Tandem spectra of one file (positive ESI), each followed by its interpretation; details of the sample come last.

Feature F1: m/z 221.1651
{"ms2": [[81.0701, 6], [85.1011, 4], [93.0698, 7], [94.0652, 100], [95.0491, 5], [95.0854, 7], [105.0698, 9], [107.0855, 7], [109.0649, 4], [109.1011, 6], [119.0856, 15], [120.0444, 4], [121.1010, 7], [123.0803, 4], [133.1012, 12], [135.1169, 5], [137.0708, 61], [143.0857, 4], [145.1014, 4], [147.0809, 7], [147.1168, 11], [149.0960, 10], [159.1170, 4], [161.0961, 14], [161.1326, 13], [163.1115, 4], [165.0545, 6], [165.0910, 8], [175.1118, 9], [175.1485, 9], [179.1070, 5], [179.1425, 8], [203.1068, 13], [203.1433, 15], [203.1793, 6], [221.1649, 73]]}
Likely formula C13H20N2O ([M+H]+, ion C13H21N2O+). Likely class: Benzene and substituted derivatives. Eluted at 547 s.
Peaks: 81.0701 C6H9+; 93.0698 C7H9+; 94.0652 C6H8N+; 95.0491 C6H7O+; 95.0854 C7H11+; 105.0698 C8H9+; 107.0855 C8H11+; 109.0649 C7H9O+; 109.1011 C8H13+; 119.0856 C9H11+; 120.0444 C7H6NO+; 121.1010 C9H13+; 123.0803 C8H11O+; 133.1012 C10H13+; 135.1169 C10H15+; 137.0708 C7H9N2O+; 143.0857 C11H11+; 147.0809 C10H11O+; 147.1168 C11H15+; 149.0960 C10H13O+; 159.1170 C12H15+; 161.0961 C11H13O+; 161.1326 C12H17+; 163.1115 C11H15O+; 175.1118 C12H15O+; 179.1425 C12H19O+; 221.1649 C13H21N2O+ (precursor)

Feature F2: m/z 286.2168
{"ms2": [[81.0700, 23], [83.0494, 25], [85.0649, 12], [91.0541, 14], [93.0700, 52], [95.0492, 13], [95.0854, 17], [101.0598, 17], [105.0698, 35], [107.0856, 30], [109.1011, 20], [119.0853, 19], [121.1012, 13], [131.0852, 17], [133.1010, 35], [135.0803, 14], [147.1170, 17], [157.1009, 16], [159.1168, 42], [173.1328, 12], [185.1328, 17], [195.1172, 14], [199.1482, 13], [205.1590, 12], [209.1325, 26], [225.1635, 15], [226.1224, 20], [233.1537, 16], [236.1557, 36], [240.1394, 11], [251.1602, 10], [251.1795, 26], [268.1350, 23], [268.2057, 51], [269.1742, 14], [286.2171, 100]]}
Ion formula C19H28NO+; adduct and structure open. Eluted at 490 s.
Peaks: 81.0700 C6H9+; 83.0494 C5H7O+; 85.0649 C5H9O+; 91.0541 C7H7+; 93.0700 C7H9+; 95.0492 C6H7O+; 95.0854 C7H11+; 105.0698 C8H9+; 107.0856 C8H11+; 109.1011 C8H13+; 119.0853 C9H11+; 121.1012 C9H13+; 131.0852 C10H11+; 133.1010 C10H13+; 135.0803 C9H11O+; 147.1170 C11H15+; 157.1009 C12H13+; 159.1168 C12H15+; 173.1328 C13H17+; 185.1328 C14H17+; 199.1482 C15H19+; 205.1590 C14H21O+; 209.1325 C16H17+; 225.1635 C17H21+; 236.1557 C18H20+•; 251.1795 C19H23+; 268.2057 C19H26N+; 286.2171 C19H28NO+ (precursor)

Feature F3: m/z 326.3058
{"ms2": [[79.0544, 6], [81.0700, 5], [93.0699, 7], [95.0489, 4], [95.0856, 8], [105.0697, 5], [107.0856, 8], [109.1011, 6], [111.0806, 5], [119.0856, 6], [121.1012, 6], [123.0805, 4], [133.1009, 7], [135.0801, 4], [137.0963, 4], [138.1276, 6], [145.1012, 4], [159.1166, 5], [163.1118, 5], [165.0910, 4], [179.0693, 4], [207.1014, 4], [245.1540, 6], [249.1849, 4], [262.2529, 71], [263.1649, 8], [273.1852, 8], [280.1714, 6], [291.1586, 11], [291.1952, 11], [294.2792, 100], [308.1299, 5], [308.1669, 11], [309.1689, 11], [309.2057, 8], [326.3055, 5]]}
Ion formula C20H40NO2+; adduct and structure open. Eluted at 535 s.
Peaks: 79.0544 C6H7+; 81.0700 C6H9+; 93.0699 C7H9+; 95.0856 C7H11+; 105.0697 C8H9+; 107.0856 C8H11+; 109.1011 C8H13+; 111.0806 C7H11O+; 119.0856 C9H11+; 121.1012 C9H13+; 123.0805 C8H11O+; 133.1009 C10H13+; 135.0801 C9H11O+; 138.1276 C9H16N+; 145.1012 C11H13+; 159.1166 C12H15+; 163.1118 C11H15O+; 262.2529 C18H32N+; 294.2792 C19H36NO+; 326.3055 C20H40NO2+ (precursor)

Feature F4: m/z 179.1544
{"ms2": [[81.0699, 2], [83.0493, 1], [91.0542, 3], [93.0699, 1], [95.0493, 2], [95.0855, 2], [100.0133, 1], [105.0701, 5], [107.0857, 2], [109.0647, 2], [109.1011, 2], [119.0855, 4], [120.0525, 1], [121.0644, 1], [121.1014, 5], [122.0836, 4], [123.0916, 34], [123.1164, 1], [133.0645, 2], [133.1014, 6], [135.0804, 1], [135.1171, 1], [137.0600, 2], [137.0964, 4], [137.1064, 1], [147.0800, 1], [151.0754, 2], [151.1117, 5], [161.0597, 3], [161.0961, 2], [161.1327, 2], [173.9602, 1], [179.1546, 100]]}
Ion formula C11H19N2+; adduct and structure open. Eluted at 527 s.
Peaks: 81.0699 C6H9+; 91.0542 C7H7+; 95.0855 C7H11+; 105.0701 C8H9+; 107.0857 C8H11+; 109.1011 C8H13+; 119.0855 C9H11+; 121.1014 C9H13+; 122.0836 C7H10N2+•; 123.0916 C7H11N2+; 123.1164 C9H15+; 133.1014 C10H13+; 179.1546 C11H19N2+ (precursor)

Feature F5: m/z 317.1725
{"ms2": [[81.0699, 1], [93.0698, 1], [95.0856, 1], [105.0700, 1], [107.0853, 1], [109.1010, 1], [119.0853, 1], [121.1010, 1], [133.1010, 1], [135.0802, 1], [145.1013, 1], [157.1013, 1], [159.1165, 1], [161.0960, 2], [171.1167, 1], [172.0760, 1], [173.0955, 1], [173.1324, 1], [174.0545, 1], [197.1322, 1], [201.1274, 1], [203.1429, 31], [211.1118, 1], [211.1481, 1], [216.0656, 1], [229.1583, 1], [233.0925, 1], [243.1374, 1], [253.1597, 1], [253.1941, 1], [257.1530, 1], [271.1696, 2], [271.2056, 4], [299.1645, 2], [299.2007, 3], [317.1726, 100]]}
Ion formula C17H26NaO4+; adduct and structure open. Another ion of the same compound would help confirm this. Eluted at 552 s.
Peaks: 161.0960 C11H13O+; 203.1429 C14H19O+; 317.1726 C17H26NaO4+ (precursor)

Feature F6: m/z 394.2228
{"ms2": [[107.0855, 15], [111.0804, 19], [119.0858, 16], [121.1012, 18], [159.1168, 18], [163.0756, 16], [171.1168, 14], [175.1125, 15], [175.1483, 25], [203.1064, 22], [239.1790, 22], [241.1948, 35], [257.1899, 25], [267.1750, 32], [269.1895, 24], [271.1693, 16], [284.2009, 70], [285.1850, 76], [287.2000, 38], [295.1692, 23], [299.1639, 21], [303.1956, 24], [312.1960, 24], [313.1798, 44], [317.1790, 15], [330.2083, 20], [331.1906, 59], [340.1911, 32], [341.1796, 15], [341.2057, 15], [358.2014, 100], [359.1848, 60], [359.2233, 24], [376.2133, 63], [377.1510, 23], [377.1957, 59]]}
Ion formula C21H32NO6+; adduct and structure open. Eluted at 550 s.
Peaks: 107.0855 C8H11+; 111.0804 C7H11O+; 119.0858 C9H11+; 121.1012 C9H13+; 159.1168 C12H15+; 163.0756 C10H11O2+; 171.1168 C13H15+; 175.1125 C12H15O+; 175.1483 C13H19+; 203.1064 C13H15O2+; 239.1790 C18H23+; 241.1948 C18H25+; 257.1899 C18H25O+; 267.1750 C19H23O+; 269.1895 C19H25O+; 271.1693 C18H23O2+; 284.2009 C19H26NO+; 285.1850 C19H25O2+; 287.2000 C19H27O2+; 295.1692 C20H23O2+; 299.1639 C19H23O3+; 303.1956 C19H27O3+; 312.1960 C20H26NO2+; 313.1798 C20H25O3+; 331.1906 C20H27O4+; 340.1911 C21H26NO3+; 358.2014 C21H28NO4+; 359.1848 C21H27O5+; 377.1957 C21H29O6+

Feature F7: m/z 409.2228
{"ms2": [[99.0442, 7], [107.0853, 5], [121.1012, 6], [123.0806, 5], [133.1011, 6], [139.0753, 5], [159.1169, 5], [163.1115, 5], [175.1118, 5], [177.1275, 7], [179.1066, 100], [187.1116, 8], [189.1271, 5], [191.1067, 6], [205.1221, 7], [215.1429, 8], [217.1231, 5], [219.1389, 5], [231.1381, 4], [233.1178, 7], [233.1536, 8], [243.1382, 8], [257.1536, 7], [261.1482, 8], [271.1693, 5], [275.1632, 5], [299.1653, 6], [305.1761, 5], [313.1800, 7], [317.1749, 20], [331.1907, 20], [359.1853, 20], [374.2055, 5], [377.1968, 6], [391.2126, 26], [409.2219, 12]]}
Ion formula C22H33O7+; adduct and structure open. Eluted at 521 s.
Peaks: 99.0442 C5H7O2+; 107.0853 C8H11+; 121.1012 C9H13+; 123.0806 C8H11O+; 133.1011 C10H13+; 139.0753 C8H11O2+; 159.1169 C12H15+; 163.1115 C11H15O+; 175.1118 C12H15O+; 177.1275 C12H17O+; 179.1066 C11H15O2+; 187.1116 C13H15O+; 189.1271 C13H17O+; 191.1067 C12H15O2+; 205.1221 C13H17O2+; 215.1429 C15H19O+; 217.1231 C14H17O2+; 231.1381 C15H19O2+; 233.1178 C14H17O3+; 233.1536 C15H21O2+; 243.1382 C16H19O2+; 257.1536 C17H21O2+; 261.1482 C16H21O3+; 271.1693 C18H23O2+; 275.1632 C17H23O3+; 313.1800 C20H25O3+; 317.1749 C19H25O4+; 331.1907 C20H27O4+; 359.1853 C21H27O5+; 377.1968 C21H29O6+; 391.2126 C22H31O6+; 409.2219 C22H33O7+ (precursor)

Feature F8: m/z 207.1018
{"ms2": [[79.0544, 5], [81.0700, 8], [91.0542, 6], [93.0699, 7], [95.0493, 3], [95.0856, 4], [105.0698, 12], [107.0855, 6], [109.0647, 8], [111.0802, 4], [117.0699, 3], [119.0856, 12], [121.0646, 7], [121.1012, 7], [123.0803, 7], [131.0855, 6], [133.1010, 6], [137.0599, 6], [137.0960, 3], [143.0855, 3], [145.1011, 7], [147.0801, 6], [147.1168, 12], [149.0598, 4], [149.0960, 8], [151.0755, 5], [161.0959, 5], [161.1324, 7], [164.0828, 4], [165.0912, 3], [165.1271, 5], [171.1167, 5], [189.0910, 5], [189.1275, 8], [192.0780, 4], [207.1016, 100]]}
Ion formula C12H15O3+; adduct and structure open. Eluted at 528 s.
Peaks: 79.0544 C6H7+; 81.0700 C6H9+; 91.0542 C7H7+; 93.0699 C7H9+; 95.0493 C6H7O+; 95.0856 C7H11+; 105.0698 C8H9+; 107.0855 C8H11+; 109.0647 C7H9O+; 111.0802 C7H11O+; 117.0699 C9H9+; 119.0856 C9H11+; 121.0646 C8H9O+; 121.1012 C9H13+; 123.0803 C8H11O+; 131.0855 C10H11+; 133.1010 C10H13+; 137.0599 C8H9O2+; 137.0960 C9H13O+; 143.0855 C11H11+; 145.1011 C11H13+; 147.0801 C10H11O+; 149.0598 C9H9O2+; 149.0960 C10H13O+; 151.0755 C9H11O2+; 161.0959 C11H13O+; 164.0828 C10H12O2+•; 165.0912 C10H13O2+; 189.0910 C12H13O2+; 192.0780 C11H12O3+•; 207.1016 C12H15O3+ (precursor)

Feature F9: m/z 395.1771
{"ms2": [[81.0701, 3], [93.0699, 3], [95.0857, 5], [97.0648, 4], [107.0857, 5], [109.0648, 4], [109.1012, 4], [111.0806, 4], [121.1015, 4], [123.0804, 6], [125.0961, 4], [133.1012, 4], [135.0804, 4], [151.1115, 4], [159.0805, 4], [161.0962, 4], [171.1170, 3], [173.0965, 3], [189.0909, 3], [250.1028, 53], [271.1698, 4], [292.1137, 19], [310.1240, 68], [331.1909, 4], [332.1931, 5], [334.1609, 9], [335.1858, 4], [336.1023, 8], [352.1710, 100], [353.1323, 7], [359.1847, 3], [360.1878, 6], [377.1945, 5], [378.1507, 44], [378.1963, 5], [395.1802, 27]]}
Likely formula C23H23FN2O3 ([M+H]+, ion C23H24FN2O3+). Likely class: Pyrroles. Eluted at 497 s.
Peaks: 95.0857 C7H11+; 111.0806 C7H11O+; 123.0804 C8H11O+; 133.1012 C10H13+; 250.1028 C17H13FN+; 292.1137 C19H15FNO+; 310.1240 C19H17FNO2+; 334.1609 C22H21FNO+; 336.1023 C20H15FNO3+; 352.1710 C22H23FNO2+; 378.1507 C23H21FNO3+; 395.1802 C23H24FN2O3+ (precursor)

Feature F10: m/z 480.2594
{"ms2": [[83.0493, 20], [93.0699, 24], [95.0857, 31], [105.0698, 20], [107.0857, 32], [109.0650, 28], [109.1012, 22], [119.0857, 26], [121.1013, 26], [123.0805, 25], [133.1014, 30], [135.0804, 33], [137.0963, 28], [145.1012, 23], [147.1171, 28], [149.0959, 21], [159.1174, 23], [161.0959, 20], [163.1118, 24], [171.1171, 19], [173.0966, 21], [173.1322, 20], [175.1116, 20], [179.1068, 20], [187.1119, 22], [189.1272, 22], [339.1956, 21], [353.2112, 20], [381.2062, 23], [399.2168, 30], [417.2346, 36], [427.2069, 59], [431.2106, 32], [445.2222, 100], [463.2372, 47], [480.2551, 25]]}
Ion formula C25H38NO8+; adduct and structure open. Eluted at 504 s.
Peaks: 83.0493 C5H7O+; 93.0699 C7H9+; 95.0857 C7H11+; 105.0698 C8H9+; 107.0857 C8H11+; 109.0650 C7H9O+; 109.1012 C8H13+; 119.0857 C9H11+; 121.1013 C9H13+; 123.0805 C8H11O+; 133.1014 C10H13+; 135.0804 C9H11O+; 137.0963 C9H13O+; 145.1012 C11H13+; 147.1171 C11H15+; 149.0959 C10H13O+; 159.1174 C12H15+; 161.0959 C11H13O+; 163.1118 C11H15O+; 171.1171 C13H15+; 173.0966 C12H13O+; 173.1322 C13H17+; 175.1116 C12H15O+; 179.1068 C11H15O2+; 187.1119 C13H15O+; 189.1272 C13H17O+; 339.1956 C22H27O3+; 353.2112 C23H29O3+; 381.2062 C24H29O4+; 399.2168 C24H31O5+; 417.2346 C20H35NO8+•; 445.2222 C25H33O7+; 480.2551 C25H38NO8+ (precursor)

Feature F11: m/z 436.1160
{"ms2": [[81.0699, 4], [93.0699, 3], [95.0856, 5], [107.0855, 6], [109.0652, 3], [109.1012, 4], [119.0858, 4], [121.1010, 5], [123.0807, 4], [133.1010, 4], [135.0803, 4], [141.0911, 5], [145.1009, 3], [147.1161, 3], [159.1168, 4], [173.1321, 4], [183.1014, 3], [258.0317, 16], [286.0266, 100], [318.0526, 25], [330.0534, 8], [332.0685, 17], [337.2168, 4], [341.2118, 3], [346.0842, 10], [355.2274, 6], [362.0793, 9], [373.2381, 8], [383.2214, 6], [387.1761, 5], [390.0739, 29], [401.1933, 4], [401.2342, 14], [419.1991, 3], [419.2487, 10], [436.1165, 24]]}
Likely formula C21H22ClNO7 ([M+H]+, ion C21H23ClNO7+). Likely class: Benzene and substituted derivatives. Eluted at 577 s.
Peaks: 95.0856 C7H11+; 107.0855 C8H11+; 121.1010 C9H13+; 141.0911 C8H13O2+; 258.0317 C14H9ClNO2+; 286.0266 C15H9ClNO3+; 318.0526 C16H13ClNO4+; 330.0534 C17H13ClNO4+; 332.0685 C17H15ClNO4+; 346.0842 C18H17ClNO4+; 362.0793 C18H17ClNO5+; 390.0739 C19H17ClNO6+; 436.1165 C21H23ClNO7+ (precursor)
Structure candidates for C21H22ClNO7 [M+H]+, most likely first: CCOC(=O)c1c(COCC(=O)OC)nc(C)c(C(=O)OC)c1-c1ccccc1Cl (in silico), p=0.19; CCOC(=O)c1c(C)nc(COCC(=O)O)c(C(=O)OCC)c1-c1ccccc1Cl (in silico), p=0.03; something else, p=0.78

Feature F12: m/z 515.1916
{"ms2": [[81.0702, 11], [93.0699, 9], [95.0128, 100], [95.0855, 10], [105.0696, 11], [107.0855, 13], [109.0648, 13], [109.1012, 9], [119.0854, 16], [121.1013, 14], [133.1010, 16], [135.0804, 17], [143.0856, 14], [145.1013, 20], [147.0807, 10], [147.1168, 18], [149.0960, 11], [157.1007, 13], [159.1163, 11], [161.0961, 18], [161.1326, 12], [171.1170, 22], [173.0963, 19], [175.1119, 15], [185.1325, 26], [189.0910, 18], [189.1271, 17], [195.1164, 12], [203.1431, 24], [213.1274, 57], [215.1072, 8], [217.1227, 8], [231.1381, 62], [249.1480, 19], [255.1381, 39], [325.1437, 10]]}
Ion formula C27H31O10+; adduct and structure open. Likely class: Prenol lipids. Eluted at 538 s.
Peaks: 81.0702 C6H9+; 93.0699 C7H9+; 95.0128 C5H3O2+; 95.0855 C7H11+; 105.0696 C8H9+; 107.0855 C8H11+; 109.0648 C7H9O+; 109.1012 C8H13+; 119.0854 C9H11+; 121.1013 C9H13+; 133.1010 C10H13+; 135.0804 C9H11O+; 143.0856 C11H11+; 145.1013 C11H13+; 147.0807 C10H11O+; 147.1168 C11H15+; 149.0960 C10H13O+; 157.1007 C12H13+; 159.1163 C12H15+; 161.0961 C11H13O+; 161.1326 C12H17+; 171.1170 C13H15+; 173.0963 C12H13O+; 175.1119 C12H15O+; 185.1325 C14H17+; 189.0910 C12H13O2+; 189.1271 C13H17O+; 195.1164 C15H15+; 203.1431 C14H19O+; 213.1274 C15H17O+; 215.1072 C14H15O2+; 217.1227 C14H17O2+; 231.1381 C15H19O2+; 249.1480 C15H21O3+; 255.1381 C17H19O2+; 325.1437 C20H21O4+

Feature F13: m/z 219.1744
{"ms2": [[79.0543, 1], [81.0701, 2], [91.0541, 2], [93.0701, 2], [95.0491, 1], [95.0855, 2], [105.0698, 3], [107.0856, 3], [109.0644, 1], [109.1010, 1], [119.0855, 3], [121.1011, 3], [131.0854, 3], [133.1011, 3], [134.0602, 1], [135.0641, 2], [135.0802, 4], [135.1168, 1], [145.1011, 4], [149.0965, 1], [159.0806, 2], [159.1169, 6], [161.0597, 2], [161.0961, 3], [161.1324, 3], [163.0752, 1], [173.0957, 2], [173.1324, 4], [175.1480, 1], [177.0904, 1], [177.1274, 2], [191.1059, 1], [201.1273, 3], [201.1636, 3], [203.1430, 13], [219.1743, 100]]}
Ion formula C15H23O+; adduct and structure open. Eluted at 553 s.
Peaks: 79.0543 C6H7+; 81.0701 C6H9+; 91.0541 C7H7+; 93.0701 C7H9+; 95.0491 C6H7O+; 95.0855 C7H11+; 105.0698 C8H9+; 107.0856 C8H11+; 109.0644 C7H9O+; 109.1010 C8H13+; 119.0855 C9H11+; 121.1011 C9H13+; 131.0854 C10H11+; 133.1011 C10H13+; 135.0802 C9H11O+; 135.1168 C10H15+; 145.1011 C11H13+; 149.0965 C10H13O+; 159.1169 C12H15+; 161.0961 C11H13O+; 161.1324 C12H17+; 173.1324 C13H17+; 175.1480 C13H19+; 177.1274 C12H17O+; 201.1636 C15H21+; 203.1430 C14H19O+; 219.1743 C15H23O+ (precursor)

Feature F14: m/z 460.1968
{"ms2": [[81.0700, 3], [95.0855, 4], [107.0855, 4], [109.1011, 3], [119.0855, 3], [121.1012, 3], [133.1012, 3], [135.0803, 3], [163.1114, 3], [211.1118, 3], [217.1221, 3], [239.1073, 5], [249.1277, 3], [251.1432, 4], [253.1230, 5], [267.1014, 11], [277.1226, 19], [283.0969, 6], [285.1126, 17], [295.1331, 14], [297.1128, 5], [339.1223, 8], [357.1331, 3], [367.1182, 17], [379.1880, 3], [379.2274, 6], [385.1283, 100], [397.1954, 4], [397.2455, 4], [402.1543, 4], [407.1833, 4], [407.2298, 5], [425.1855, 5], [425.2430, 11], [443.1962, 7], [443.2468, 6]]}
Likely formula C24H26O8 ([M+NH4]+, ion C24H30NO8+). Eluted at 523 s.
Peaks: 239.1073 C16H15O2+; 253.1230 C17H17O2+; 267.1014 C17H15O3+; 277.1226 C19H17O2+; 283.0969 C17H15O4+; 285.1126 C17H17O4+; 295.1331 C19H19O3+; 297.1128 C18H17O4+; 339.1223 C20H19O5+; 367.1182 C21H19O6+; 385.1283 C21H21O7+; 402.1543 C21H24NO7+
Structure candidates for C24H26O8 [M+NH4]+, most likely first: berkeleyacetal C, CC1OC2OC(=O)C3(C)CC4C5(CO5)C5=CC(=O)OC(C)(C)C5=CC(=O)C4(C)C(C1=O)C23, p=0.10; something else, p=0.90

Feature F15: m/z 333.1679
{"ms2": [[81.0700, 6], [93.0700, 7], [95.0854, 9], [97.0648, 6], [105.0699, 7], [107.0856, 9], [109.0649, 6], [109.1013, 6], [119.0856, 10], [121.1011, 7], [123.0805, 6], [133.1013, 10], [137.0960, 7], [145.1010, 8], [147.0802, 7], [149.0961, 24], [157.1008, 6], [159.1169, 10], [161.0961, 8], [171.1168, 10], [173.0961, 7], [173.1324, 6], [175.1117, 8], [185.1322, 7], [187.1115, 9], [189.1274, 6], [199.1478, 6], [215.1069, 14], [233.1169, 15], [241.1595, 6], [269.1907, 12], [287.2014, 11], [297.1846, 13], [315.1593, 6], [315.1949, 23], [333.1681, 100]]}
Ion formula C17H26NaO5+; adduct and structure open. Another ion of the same compound would help confirm this. Eluted at 545 s.
Peaks: 81.0700 C6H9+; 93.0700 C7H9+; 95.0854 C7H11+; 97.0648 C6H9O+; 105.0699 C8H9+; 107.0856 C8H11+; 109.0649 C7H9O+; 109.1013 C8H13+; 119.0856 C9H11+; 121.1011 C9H13+; 123.0805 C8H11O+; 133.1013 C10H13+; 137.0960 C9H13O+; 145.1010 C11H13+; 147.0802 C10H11O+; 149.0961 C10H13O+; 157.1008 C12H13+; 159.1169 C12H15+; 161.0961 C11H13O+; 171.1168 C13H15+; 173.0961 C12H13O+; 173.1324 C13H17+; 175.1117 C12H15O+; 185.1322 C14H17+; 187.1115 C13H15O+; 189.1274 C13H17O+; 199.1478 C15H19+; 215.1069 C14H15O2+; 233.1169 C14H17O3+; 241.1595 C17H21O+; 333.1681 C17H26NaO5+ (precursor)

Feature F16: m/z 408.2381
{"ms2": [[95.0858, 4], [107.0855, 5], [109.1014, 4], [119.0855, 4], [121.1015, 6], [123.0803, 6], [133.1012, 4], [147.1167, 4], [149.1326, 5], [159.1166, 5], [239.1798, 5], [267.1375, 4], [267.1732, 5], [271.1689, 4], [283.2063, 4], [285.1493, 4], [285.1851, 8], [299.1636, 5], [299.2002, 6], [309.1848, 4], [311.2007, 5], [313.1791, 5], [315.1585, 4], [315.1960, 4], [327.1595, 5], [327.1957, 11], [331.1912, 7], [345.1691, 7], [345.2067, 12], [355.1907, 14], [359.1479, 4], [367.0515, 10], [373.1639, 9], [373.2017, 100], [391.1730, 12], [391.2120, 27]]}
Likely formula C22H30O6 ([M+NH4]+, ion C22H34NO6+). Eluted at 508 s.
Peaks: 95.0858 C7H11+; 107.0855 C8H11+; 121.1015 C9H13+; 123.0803 C8H11O+; 133.1012 C10H13+; 147.1167 C11H15+; 149.1326 C11H17+; 159.1166 C12H15+; 239.1798 C18H23+; 283.2063 C20H27O+; 285.1851 C19H25O2+; 299.1636 C19H23O3+; 299.2002 C20H27O2+; 309.1848 C21H25O2+; 311.2007 C21H27O2+; 313.1791 C20H25O3+; 315.1585 C19H23O4+; 327.1595 C20H23O4+; 327.1957 C21H27O3+; 331.1912 C20H27O4+; 345.1691 C20H25O5+; 345.2067 C21H29O4+; 355.1907 C22H27O4+; 373.2017 C22H29O5+; 391.2120 C22H31O6+

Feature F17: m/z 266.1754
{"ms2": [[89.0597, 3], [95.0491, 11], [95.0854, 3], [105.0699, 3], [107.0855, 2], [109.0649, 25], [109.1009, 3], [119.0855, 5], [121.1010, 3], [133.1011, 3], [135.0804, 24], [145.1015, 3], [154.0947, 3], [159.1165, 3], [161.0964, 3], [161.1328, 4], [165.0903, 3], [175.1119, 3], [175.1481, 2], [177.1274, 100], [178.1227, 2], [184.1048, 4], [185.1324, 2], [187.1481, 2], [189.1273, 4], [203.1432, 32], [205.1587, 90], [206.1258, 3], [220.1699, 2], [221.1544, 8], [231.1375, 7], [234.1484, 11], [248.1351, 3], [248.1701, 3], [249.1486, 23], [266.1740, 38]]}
Ion formula C15H24NO3+; adduct and structure open. Eluted at 524 s.
Peaks: 95.0491 C6H7O+; 109.0649 C7H9O+; 119.0855 C9H11+; 135.0804 C9H11O+; 177.1274 C12H17O+; 203.1432 C14H19O+; 205.1587 C14H21O+; 221.1544 C14H21O2+; 231.1375 C15H19O2+; 234.1484 C14H20NO2+; 249.1486 C15H21O3+; 266.1740 C15H24NO3+ (precursor)

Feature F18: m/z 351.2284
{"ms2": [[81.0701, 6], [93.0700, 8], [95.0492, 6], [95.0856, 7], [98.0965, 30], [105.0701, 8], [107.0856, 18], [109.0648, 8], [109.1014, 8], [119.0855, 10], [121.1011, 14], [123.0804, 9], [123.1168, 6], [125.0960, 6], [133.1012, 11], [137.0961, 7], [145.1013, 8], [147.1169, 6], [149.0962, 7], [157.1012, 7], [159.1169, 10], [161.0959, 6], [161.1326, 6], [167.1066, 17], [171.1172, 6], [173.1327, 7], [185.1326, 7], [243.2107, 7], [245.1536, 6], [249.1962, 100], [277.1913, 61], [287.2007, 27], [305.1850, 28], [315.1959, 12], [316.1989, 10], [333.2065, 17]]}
Likely formula C19H30N2O4 ([M+H]+, ion C19H31N2O4+). Likely class: Carboxylic acids and derivatives. Eluted at 526 s.
Peaks: 81.0701 C6H9+; 93.0700 C7H9+; 95.0492 C6H7O+; 95.0856 C7H11+; 98.0965 C6H12N+; 105.0701 C8H9+; 107.0856 C8H11+; 109.0648 C7H9O+; 109.1014 C8H13+; 119.0855 C9H11+; 121.1011 C9H13+; 123.0804 C8H11O+; 123.1168 C9H15+; 125.0960 C8H13O+; 133.1012 C10H13+; 137.0961 C9H13O+; 145.1013 C11H13+; 147.1169 C11H15+; 149.0962 C10H13O+; 157.1012 C12H13+; 159.1169 C12H15+; 161.0959 C11H13O+; 161.1326 C12H17+; 167.1066 C10H15O2+; 171.1172 C13H15+; 173.1327 C13H17+; 185.1326 C14H17+; 243.2107 C18H27+; 245.1536 C16H21O2+; 249.1962 C15H25N2O+; 277.1913 C16H25N2O2+; 305.1850 C17H25N2O3+
Structure candidates, most likely first: CCCC(C(=O)OCC)N1C(=O)C2CC3CCCCC3N2C(=O)C1C as [M+H]+, p=0.19; Perindopril, CCCC(NC(C)C(=O)N1C(C(=O)O)CC2CCCCC21)C(=O)OCC as [M+H-H2O]+, p=0.10; something else, p=0.71

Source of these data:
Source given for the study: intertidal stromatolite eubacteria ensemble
MS platform: Q Exactive
Material: pool water (dissolved organic matter)
Method: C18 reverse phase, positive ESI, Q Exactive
Setting: stromatolite barrage pool
Site: S1
Project: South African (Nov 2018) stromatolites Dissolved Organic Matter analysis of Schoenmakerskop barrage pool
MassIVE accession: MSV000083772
